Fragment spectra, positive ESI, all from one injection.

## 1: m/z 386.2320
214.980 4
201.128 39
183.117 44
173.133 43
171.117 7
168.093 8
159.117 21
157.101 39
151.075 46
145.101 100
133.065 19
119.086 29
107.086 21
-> Ion formula probably C23H32NO4+. Retention time: 4.9 min.
Peak assignments: 107.086 C8H11+; 119.086 C9H11+; 133.065 C9H9O+; 145.101 C11H13+; 151.075 C9H11O2+; 157.101 C12H13+; 159.117 C12H15+; 171.117 C13H15+; 173.133 C13H17+; 183.117 C14H15+; 201.128 C14H17O+ (C9H15NO3 lost)

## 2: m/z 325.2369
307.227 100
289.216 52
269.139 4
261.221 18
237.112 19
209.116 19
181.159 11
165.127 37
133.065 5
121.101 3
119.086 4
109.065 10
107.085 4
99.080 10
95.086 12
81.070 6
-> C19H33O4+; most likely C19H32O4 as [M+H]+. No structure assigned. Retention time: 5.0 min.
Peak assignments: 81.070 C6H9+; 95.086 C7H11+; 99.080 C6H11O+; 109.065 C7H9O+; 119.086 C9H11+; 133.065 C9H9O+ (C10H24O3 lost); 165.127 C11H17O+ (C8H16O3 lost); 181.159 C12H21O+ (C7H12O3 lost); 209.116 C12H17O3+ (C7H16O lost); 261.221 C18H29O+ (CH2O2 + H2O lost); 289.216 C19H29O2+ (2 H2O lost); 307.227 C19H31O3+ (H2O lost)

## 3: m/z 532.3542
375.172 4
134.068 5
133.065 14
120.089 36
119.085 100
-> No annotation. Retention time: 6.7 min.

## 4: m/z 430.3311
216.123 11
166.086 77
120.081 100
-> C27H44NO3+; most likely C27H43NO3 as [M+H]+. No structure assigned. Retention time: 6.7 min.
Peak assignments: 120.081 C8H10N+; 166.086 C9H12NO2+

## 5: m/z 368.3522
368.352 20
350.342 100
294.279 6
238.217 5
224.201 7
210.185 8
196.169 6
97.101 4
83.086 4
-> Ion formula C23H46NO2+; adduct and structure open. Retention time: 7.0 min.
Peak assignments: 83.086 C6H11+; 196.169 C12H22NO+ (C11H24O lost); 210.185 C13H24NO+ (C10H22O lost); 224.201 C14H26NO+ (C9H20O lost); 238.217 C15H28NO+ (C8H18O lost); 294.279 C19H36NO+ (C4H10O lost); 350.342 C23H44NO+ (H2O lost); 368.352 precursor

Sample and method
Organism or sample type: Homo sapiens
Acquired on: Q Exactive
Study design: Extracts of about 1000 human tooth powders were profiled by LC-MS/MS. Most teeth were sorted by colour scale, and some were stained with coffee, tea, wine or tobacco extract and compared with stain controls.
Clinical group: no disease reported
Method: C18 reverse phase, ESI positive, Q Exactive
Material: tooth powder
Extract: methanol-water (1:1)
Dataset: phase2 1000 teeth
Repository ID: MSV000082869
